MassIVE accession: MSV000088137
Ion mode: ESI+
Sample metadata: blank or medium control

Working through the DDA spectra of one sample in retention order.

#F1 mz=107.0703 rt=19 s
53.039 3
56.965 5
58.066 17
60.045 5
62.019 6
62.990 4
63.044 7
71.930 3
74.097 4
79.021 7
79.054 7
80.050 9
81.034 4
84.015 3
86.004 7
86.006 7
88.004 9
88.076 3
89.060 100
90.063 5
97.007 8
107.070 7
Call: Ion C4H11O3+, likely [M+H]+ of C4H10O3; structure open. (p = 0.99).
Peaks: m/z 107.070 C4H11O3+ (precursor); m/z 89.060 C4H9O2+ (loss of H2O); m/z 63.044 C2H7O2+ (loss of C2H4O)
Candidates for C4H10O3 [M+H]+, with the chance of each: Diethylene glycol, OCCOCCO (0.30); something else (0.70)

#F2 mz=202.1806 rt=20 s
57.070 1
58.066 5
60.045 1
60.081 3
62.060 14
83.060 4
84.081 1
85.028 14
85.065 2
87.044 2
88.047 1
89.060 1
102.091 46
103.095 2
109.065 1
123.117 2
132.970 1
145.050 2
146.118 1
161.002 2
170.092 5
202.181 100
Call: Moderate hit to 4-Hydroxy-1-(2-hydroxyethyl)-2,2,6,6-tetramethylpiperidine, CC1(C)CC(O)CC(C)(C)N1CCO; C11H23NO2 as [M+H]+. The formula is firmer than the structure.
Peaks: m/z 202.181 C11H24NO2+ (precursor); m/z 146.118 C7H16NO2+ (loss of C4H8); m/z 123.117 C9H15+ (loss of C2H9NO2); m/z 102.091 C5H12NO+; m/z 85.065 C5H9O+; m/z 84.081 C5H10N+; m/z 62.060 C2H8NO+; m/z 60.045 C2H6NO+; m/z 58.066 C3H8N+; m/z 57.070 C4H9+

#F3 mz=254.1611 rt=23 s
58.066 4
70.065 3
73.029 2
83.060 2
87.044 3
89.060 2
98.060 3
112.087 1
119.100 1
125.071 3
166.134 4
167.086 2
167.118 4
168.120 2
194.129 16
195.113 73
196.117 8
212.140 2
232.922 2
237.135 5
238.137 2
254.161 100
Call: Composition C11H20N5O2+; not identified further. Likely class: Carboxylic acids and derivatives. (p = 1.00).
Peaks: m/z 254.161 C11H20N5O2+ (precursor); m/z 237.135 C11H17N4O2+ (loss of NH3); m/z 195.113 C10H15N2O2+ (loss of CH5N3); m/z 194.129 C10H16N3O+ (loss of CH4N2O); m/z 167.118 C9H15N2O+ (loss of C2H5N3O); m/z 166.134 C9H16N3+ (loss of C2H4N2O2); m/z 125.071 C6H9N2O+; m/z 58.066 C3H8N+

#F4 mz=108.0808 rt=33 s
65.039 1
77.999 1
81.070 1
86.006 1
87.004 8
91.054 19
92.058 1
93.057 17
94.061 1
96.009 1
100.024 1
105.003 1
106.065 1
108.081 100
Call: Ion C7H10N+, likely [M+H]+ of C7H9N; structure open. Likely class: Benzene and substituted derivatives. (p = 0.95).
Peaks: m/z 108.081 C7H10N+ (precursor); m/z 93.057 C6H7N+•; m/z 91.054 C7H7+ (loss of NH3); m/z 65.039 C5H5+ (loss of C2H5N)
Candidates for C7H9N [M+H]+, with the chance of each: 4-Methylaniline, Cc1ccc(N)cc1 (0.19); o-Toluidine, Cc1ccccc1N (0.15); something else (0.66)

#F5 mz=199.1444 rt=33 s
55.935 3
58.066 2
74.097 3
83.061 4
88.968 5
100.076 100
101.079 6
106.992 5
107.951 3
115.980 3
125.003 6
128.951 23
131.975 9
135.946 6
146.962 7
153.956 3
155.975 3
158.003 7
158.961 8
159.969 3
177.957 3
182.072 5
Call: Composition C10H19N2O2+; not identified further. (p = 0.98).
Peaks: m/z 100.076 C5H10NO+ (loss of C5H9NO)

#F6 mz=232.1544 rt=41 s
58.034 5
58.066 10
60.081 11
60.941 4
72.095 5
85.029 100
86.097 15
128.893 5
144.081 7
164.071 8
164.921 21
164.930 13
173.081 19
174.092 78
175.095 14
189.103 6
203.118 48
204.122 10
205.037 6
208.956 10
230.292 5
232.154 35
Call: Fragments are those of a acylcarnitine. Mass fits CAR 4:0, C11H21NO4, as [M+H]+.
Peaks: m/z 232.154 C11H22NO4+ (precursor); m/z 173.081 C8H13O4+ (loss of C3H9N); m/z 144.081 C10H10N+ (loss of CH12O4); m/z 86.097 C5H12N+; m/z 85.029 C4H5O2+; m/z 60.081 C3H10N+; m/z 58.066 C3H8N+

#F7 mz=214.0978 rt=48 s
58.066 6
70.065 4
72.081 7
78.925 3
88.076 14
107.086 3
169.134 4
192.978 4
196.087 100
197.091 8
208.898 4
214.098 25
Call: Composition C12H12N3O+; not identified further. (p = 0.91).
Peaks: m/z 214.098 C12H12N3O+ (precursor); m/z 196.087 C12H10N3+ (loss of H2O)

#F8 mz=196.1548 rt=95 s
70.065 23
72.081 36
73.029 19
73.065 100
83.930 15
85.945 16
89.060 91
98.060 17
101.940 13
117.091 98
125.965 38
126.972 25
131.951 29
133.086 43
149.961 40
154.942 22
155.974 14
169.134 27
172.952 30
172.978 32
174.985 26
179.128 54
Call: Composition C8H22NO4+; not identified further. Likely class: Organooxygen compounds. (p = 0.99).
Peaks: m/z 179.128 C8H19O4+ (loss of NH3); m/z 133.086 C6H13O3+ (loss of C2H9NO); m/z 117.091 C6H13O2+ (loss of C2H9NO2); m/z 89.060 C4H9O2+; m/z 73.065 C4H9O+; m/z 73.029 C3H5O2+

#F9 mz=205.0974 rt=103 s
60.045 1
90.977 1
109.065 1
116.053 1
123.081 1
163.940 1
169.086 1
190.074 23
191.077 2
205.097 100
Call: Ion C11H13N2O2+, likely [M+H]+ of C11H12N2O2; structure open. (p = 0.90).
Peaks: m/z 205.097 C11H13N2O2+ (precursor); m/z 190.074 C10H10N2O2+•; m/z 109.065 C7H9O+ (loss of C4H4N2O)

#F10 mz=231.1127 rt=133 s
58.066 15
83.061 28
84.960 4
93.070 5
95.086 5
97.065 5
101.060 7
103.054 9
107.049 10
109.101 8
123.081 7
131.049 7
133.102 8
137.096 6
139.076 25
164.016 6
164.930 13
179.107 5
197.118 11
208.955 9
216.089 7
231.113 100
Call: Tentative composition C13H15N2O2+. (p = 0.87).
Peaks: m/z 231.113 C13H15N2O2+ (precursor); m/z 216.089 C12H12N2O2+•; m/z 139.076 C8H11O2+ (loss of C5H4N2); m/z 137.096 C9H13O+ (loss of C4H2N2O); m/z 133.102 C10H13+ (loss of C3H2N2O2); m/z 131.049 C9H7O+; m/z 123.081 C8H11O+; m/z 107.049 C7H7O+; m/z 103.054 C8H7+; m/z 101.060 C5H9O2+; m/z 97.065 C6H9O+; m/z 95.086 C7H11+; m/z 93.070 C7H9+; m/z 83.061 C4H7N2+; m/z 58.066 C3H8N+

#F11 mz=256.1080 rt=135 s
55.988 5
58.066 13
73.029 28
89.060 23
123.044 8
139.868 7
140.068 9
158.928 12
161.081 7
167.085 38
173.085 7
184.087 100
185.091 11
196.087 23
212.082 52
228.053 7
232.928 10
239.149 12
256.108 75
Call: Best formula C14H13N3O2 as [M+H]+; not identified further.
Peaks: m/z 256.108 C14H14N3O2+ (precursor); m/z 212.082 C12H10N3O+ (loss of C2H4O); m/z 196.087 C12H10N3+ (loss of C2H4O2); m/z 184.087 C11H10N3+ (loss of C3H4O2); m/z 167.085 C13H11+ (loss of CH3N3O2); m/z 123.044 C7H7O2+; m/z 73.029 C3H5O2+; m/z 58.066 C3H8N+

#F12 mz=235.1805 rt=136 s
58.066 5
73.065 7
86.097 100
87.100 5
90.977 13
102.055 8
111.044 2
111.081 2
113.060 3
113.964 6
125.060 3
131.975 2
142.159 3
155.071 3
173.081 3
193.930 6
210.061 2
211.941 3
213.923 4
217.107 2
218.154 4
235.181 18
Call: Ion C14H23N2O+, likely [M+H]+ of C14H22N2O; structure open. (p = 0.95).
Peaks: m/z 235.181 C14H23N2O+ (precursor); m/z 86.097 C5H12N+; m/z 73.065 C4H9O+; m/z 58.066 C3H8N+

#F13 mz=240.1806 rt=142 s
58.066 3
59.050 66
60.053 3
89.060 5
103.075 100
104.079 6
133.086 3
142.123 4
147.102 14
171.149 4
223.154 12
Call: [M+NH4]+ of C10H22O5: Tetraglyme, COCCOCCOCCOCCOC. Likely class: Organooxygen compounds. (p = 0.98).
Peaks: m/z 223.154 C10H23O5+ (loss of NH3); m/z 147.102 C7H15O3+ from *CCOCCOCCOC; m/z 103.075 C5H11O2+ from *CCOCCOC; m/z 89.060 C4H9O2+ from *COCCOC; m/z 59.050 C3H7O+
Candidates for C10H22O5 [M+NH4]+, with the chance of each: Tetraglyme, COCCOCCOCCOCCOC (0.98); something else (0.02)

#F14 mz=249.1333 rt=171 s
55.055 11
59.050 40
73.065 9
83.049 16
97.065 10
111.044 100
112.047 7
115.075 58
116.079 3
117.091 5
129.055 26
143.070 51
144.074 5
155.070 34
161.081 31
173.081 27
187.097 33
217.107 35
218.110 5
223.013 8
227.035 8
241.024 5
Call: Ion C11H21O6+, likely [M+H]+ of C11H20O6; structure open. (p = 0.97).
Peaks: m/z 217.107 C10H17O5+ (loss of CH4O); m/z 187.097 C9H15O4+ (loss of C2H6O2); m/z 173.081 C8H13O4+ (loss of C3H8O2); m/z 161.081 C7H13O4+ (loss of C4H8O2); m/z 155.070 C8H11O3+ (loss of C3H10O3); m/z 143.070 C7H11O3+; m/z 129.055 C6H9O3+; m/z 117.091 C6H13O2+; m/z 115.075 C6H11O2+; m/z 111.044 C6H7O2+; m/z 97.065 C6H9O+; m/z 83.049 C5H7O+; m/z 73.065 C4H9O+; m/z 59.050 C3H7O+; m/z 55.055 C4H7+
Candidates for C11H20O6 [M+H]+, with the chance of each: 6-O-[2-(2-hydroxyethoxy)ethyl] 1-O-methyl hexanedioate, COC(=O)CCCCC(=O)OCCOCCO (in silico) (0.13); O=C(O)CCCCCC(=O)OCCOCCO (in silico) (0.04); something else (0.83)

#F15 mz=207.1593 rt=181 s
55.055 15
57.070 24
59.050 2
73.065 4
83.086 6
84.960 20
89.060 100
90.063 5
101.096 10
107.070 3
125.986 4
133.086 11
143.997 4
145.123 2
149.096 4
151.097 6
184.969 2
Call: Composition C10H23O4+; not identified further. Likely class: Organooxygen compounds. (p = 1.00).
Peaks: m/z 151.097 C6H15O4+ (loss of C4H8); m/z 133.086 C6H13O3+ (loss of C4H10O); m/z 101.096 C6H13O+; m/z 89.060 C4H9O2+; m/z 83.086 C6H11+; m/z 57.070 C4H9+; m/z 55.055 C4H7+

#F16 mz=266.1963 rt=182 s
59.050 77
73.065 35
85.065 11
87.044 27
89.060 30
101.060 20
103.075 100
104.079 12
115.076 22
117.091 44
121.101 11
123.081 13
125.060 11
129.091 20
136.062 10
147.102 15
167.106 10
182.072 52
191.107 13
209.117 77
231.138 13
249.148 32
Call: Ion C12H28NO5+, likely [M+NH4]+ of C12H24O5; structure open. (p = 0.96).
Peaks: m/z 167.106 C10H15O2+ (loss of C2H13NO3); m/z 147.102 C7H15O3+; m/z 129.091 C7H13O2+; m/z 125.060 C7H9O2+; m/z 123.081 C8H11O+; m/z 121.101 C9H13+; m/z 117.091 C6H13O2+; m/z 115.076 C6H11O2+; m/z 103.075 C5H11O2+; m/z 101.060 C5H9O2+; m/z 89.060 C4H9O2+; m/z 87.044 C4H7O2+; m/z 85.065 C5H9O+; m/z 73.065 C4H9O+; m/z 59.050 C3H7O+

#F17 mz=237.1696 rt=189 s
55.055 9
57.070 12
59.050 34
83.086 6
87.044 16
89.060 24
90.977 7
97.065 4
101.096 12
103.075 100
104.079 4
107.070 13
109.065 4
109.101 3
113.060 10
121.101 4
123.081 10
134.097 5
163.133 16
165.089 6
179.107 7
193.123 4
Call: Ion C11H25O5+, likely [M+H]+ of C11H24O5; structure open. (p = 0.97).
Peaks: m/z 163.133 C8H19O3+ (loss of C3H6O2); m/z 123.081 C8H11O+; m/z 121.101 C9H13+; m/z 113.060 C6H9O2+; m/z 109.065 C7H9O+; m/z 107.070 C4H11O3+; m/z 103.075 C5H11O2+; m/z 101.096 C6H13O+; m/z 97.065 C6H9O+; m/z 89.060 C4H9O2+; m/z 87.044 C4H7O2+; m/z 83.086 C6H11+; m/z 59.050 C3H7O+; m/z 57.070 C4H9+; m/z 55.055 C4H7+

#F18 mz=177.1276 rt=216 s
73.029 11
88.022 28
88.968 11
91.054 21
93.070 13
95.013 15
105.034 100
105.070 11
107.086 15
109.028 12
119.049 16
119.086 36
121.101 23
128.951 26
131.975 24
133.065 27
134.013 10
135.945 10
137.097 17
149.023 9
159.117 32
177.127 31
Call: Composition C12H17O+; not identified further. (p = 1.00).
Peaks: m/z 177.127 C12H17O+ (precursor); m/z 159.117 C12H15+ (loss of H2O); m/z 137.097 C9H13O+ (loss of C3H4); m/z 133.065 C9H9O+ (loss of C3H8); m/z 121.101 C9H13+ (loss of C3H4O); m/z 119.086 C9H11+ (loss of C3H6O); m/z 119.049 C8H7O+ (loss of C4H10); m/z 107.086 C8H11+ (loss of C4H6O); m/z 105.070 C8H9+ (loss of C4H8O); m/z 105.034 C7H5O+ (loss of C5H12); m/z 93.070 C7H9+ (loss of C5H8O); m/z 91.054 C7H7+ (loss of C5H10O)

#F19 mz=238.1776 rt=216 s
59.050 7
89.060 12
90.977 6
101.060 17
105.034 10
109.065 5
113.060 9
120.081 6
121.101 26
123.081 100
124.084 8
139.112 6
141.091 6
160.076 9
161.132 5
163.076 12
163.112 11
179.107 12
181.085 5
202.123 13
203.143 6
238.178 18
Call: Composition C12H25NNaO2+; not identified further. Another ion of the same compound would help confirm this. (p = 0.98).
Peaks: m/z 238.178 C12H25NNaO2+ (precursor); m/z 161.132 C12H17+ (loss of H8NNaO2); m/z 141.091 C8H13O2+ (loss of C4H12NNa); m/z 139.112 C9H15O+ (loss of C3H10NNaO); m/z 123.081 C8H11O+; m/z 121.101 C9H13+; m/z 113.060 C6H9O2+; m/z 109.065 C7H9O+; m/z 101.060 C5H9O2+; m/z 59.050 C3H7O+

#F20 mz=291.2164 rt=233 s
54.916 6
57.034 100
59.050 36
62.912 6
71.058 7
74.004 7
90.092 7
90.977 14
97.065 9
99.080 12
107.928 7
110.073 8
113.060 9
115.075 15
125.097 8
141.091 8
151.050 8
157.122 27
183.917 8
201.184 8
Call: Ion C15H31O5+, likely [M+H]+ of C15H30O5; structure open. Likely class: Organooxygen compounds. (p = 0.92).
Peaks: m/z 157.122 C9H17O2+; m/z 141.091 C8H13O2+; m/z 125.097 C8H13O+; m/z 115.075 C6H11O2+; m/z 113.060 C6H9O2+; m/z 99.080 C6H11O+; m/z 97.065 C6H9O+; m/z 59.050 C3H7O+; m/z 57.034 C3H5O+
Candidates for C15H30O5 [M+H]+, with the chance of each: C=CCOCC(C)OCC(C)OCC(C)OCC(C)O (0.30); 2-[2-[2-(2-prop-2-enoxypropoxy)propoxy]propoxy]propan-1-ol, C=CCOC(C)COC(C)COC(C)COC(C)CO (0.12); something else (0.58)

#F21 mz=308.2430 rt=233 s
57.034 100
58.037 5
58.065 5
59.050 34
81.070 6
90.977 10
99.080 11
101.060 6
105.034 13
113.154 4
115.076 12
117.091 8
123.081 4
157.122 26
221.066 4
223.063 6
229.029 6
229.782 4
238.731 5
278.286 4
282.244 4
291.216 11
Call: Ion C15H34NO5+, likely [M+NH4]+ of C15H30O5; structure open. (p = 0.93).
Peaks: m/z 291.216 C15H31O5+ (loss of NH3); m/z 157.122 C9H17O2+; m/z 123.081 C8H11O+; m/z 117.091 C6H13O2+; m/z 115.076 C6H11O2+; m/z 105.034 C7H5O+; m/z 101.060 C5H9O2+; m/z 99.080 C6H11O+; m/z 81.070 C6H9+; m/z 59.050 C3H7O+; m/z 57.034 C3H5O+
Candidates for C15H30O5 [M+NH4]+, with the chance of each: C=CCOCC(C)OCC(C)OCC(C)OCC(C)O (0.44); 2-[2-[2-(2-prop-2-enoxypropoxy)propoxy]propoxy]propan-1-ol, C=CCOC(C)COC(C)COC(C)COC(C)CO (0.09); CC1COC(C)COC(C)COC(C)COC(C)CO1 (in silico) (0.03); something else (0.44)

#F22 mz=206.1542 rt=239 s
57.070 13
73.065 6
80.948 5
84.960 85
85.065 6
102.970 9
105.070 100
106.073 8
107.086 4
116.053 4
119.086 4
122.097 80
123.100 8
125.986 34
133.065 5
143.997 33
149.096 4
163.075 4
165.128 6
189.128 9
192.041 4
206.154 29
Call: Ion C13H20NO+, likely [M+H]+ of C13H19NO; structure open. (p = 0.99).
Peaks: m/z 206.154 C13H20NO+ (precursor); m/z 189.128 C13H17O+ (loss of NH3); m/z 165.128 C11H17O+ (loss of C2H3N); m/z 133.065 C9H9O+ (loss of C4H11N); m/z 122.097 C8H12N+ (loss of C5H8O); m/z 105.070 C8H9+; m/z 85.065 C5H9O+; m/z 73.065 C4H9O+; m/z 57.070 C4H9+

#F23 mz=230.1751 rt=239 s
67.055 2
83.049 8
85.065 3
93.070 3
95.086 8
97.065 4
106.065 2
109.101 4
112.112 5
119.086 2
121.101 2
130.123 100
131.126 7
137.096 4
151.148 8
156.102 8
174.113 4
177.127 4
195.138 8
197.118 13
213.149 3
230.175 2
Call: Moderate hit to Icaridin, CCC(C)OC(=O)N1CCCCC1CCO; C12H23NO3 as [M+H]+. The formula is firmer than the structure. (Organoheterocyclic compounds / Piperidines).
Peaks: m/z 230.175 C12H24NO3+ (precursor); m/z 174.113 C8H16NO3+ (loss of C4H8); m/z 156.102 C8H14NO2+ (loss of C4H10O); m/z 130.123 C7H16NO+; m/z 112.112 C7H14N+; m/z 95.086 C7H11+; m/z 67.055 C5H7+

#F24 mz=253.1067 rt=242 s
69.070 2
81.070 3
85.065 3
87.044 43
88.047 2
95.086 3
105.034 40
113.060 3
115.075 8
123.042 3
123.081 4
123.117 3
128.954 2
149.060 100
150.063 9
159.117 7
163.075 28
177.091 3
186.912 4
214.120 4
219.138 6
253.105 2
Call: Ion C13H17O5+, likely [M+H]+ of C13H16O5; structure open. Likely class: Benzene and substituted derivatives. (p = 0.94).
Peaks: m/z 253.105 C13H17O5+ (precursor); m/z 163.075 C10H11O2+ (loss of C3H6O3); m/z 149.060 C9H9O2+; m/z 115.075 C6H11O2+; m/z 105.034 C7H5O+; m/z 87.044 C4H7O2+

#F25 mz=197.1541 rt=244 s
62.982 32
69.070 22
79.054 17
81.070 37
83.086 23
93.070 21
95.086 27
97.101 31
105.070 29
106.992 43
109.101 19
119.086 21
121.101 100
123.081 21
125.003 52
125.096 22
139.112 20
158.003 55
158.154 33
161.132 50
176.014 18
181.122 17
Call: Composition C12H21O2+; not identified further. (p = 1.00).
Peaks: m/z 181.122 C11H17O2+ (loss of CH4); m/z 161.132 C12H17+ (loss of 2 H2O); m/z 139.112 C9H15O+ (loss of C3H6O); m/z 125.096 C8H13O+ (loss of C4H8O); m/z 123.081 C8H11O+ (loss of C4H10O); m/z 121.101 C9H13+ (loss of C3H8O2); m/z 119.086 C9H11+ (loss of C3H10O2); m/z 109.101 C8H13+ (loss of C4H8O2); m/z 105.070 C8H9+ (loss of C4H12O2); m/z 97.101 C7H13+; m/z 95.086 C7H11+; m/z 93.070 C7H9+; m/z 83.086 C6H11+; m/z 81.070 C6H9+; m/z 79.054 C6H7+; m/z 69.070 C5H9+

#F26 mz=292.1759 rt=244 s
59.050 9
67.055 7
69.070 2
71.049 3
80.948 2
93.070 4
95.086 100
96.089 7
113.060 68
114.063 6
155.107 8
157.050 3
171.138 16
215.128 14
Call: Ion C13H26NO6+, likely [M+NH4]+ of C13H22O6; structure open. Likely class: Carboxylic acids and derivatives. (p = 0.98).
Peaks: m/z 215.128 C11H19O4+ (loss of C2H7NO2); m/z 171.138 C10H19O2+; m/z 155.107 C9H15O2+; m/z 113.060 C6H9O2+; m/z 95.086 C7H11+; m/z 67.055 C5H7+; m/z 59.050 C3H7O+
Candidates for C13H22O6 [M+NH4]+, with the chance of each: CC(=O)OC(C)CC(CC(C)OC(C)=O)OC(C)=O (in silico) (0.08); 4,5-diacetyloxyheptan-3-yl acetate, CCC(OC(C)=O)C(OC(C)=O)C(CC)OC(C)=O (0.04); (3,5-diacetyloxy-2,4-dimethylpentyl) acetate, CC(=O)OCC(C)C(OC(C)=O)C(C)COC(C)=O (0.04); something else (0.84)

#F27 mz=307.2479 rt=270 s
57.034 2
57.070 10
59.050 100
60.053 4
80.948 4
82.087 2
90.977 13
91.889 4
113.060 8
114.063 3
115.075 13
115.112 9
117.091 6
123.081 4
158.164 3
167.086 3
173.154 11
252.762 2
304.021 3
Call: Ion C16H35O5+, likely [M+H]+ of C16H34O5; structure open. Likely class: Organooxygen compounds. (p = 0.95).
Peaks: m/z 173.154 C10H21O2+; m/z 117.091 C6H13O2+; m/z 115.112 C7H15O+; m/z 115.075 C6H11O2+; m/z 113.060 C6H9O2+; m/z 59.050 C3H7O+; m/z 57.070 C4H9+
Candidates for C16H34O5 [M+H]+, with the chance of each: CCCCOCC(C)OCC(C)OCC(C)OCC(C)O (0.30); 3-[3-[3-(3-butoxypropoxy)propoxy]propoxy]propan-1-ol, CCCCOCCCOCCCOCCCOCCCO (0.24); 2-[2-[2-(2-butoxypropoxy)propoxy]propoxy]propan-1-ol, CCCCOC(C)COC(C)COC(C)COC(C)CO (0.05); something else (0.41)

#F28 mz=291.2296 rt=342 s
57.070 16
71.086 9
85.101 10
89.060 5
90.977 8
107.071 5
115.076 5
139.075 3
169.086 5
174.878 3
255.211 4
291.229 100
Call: Composition C17H32NaO2+; not identified further. Another ion of the same compound would help confirm this. (p = 0.97).
Peaks: m/z 291.229 C17H32NaO2+ (precursor); m/z 115.076 C6H11O2+; m/z 85.101 C6H13+; m/z 71.086 C5H11+; m/z 57.070 C4H9+
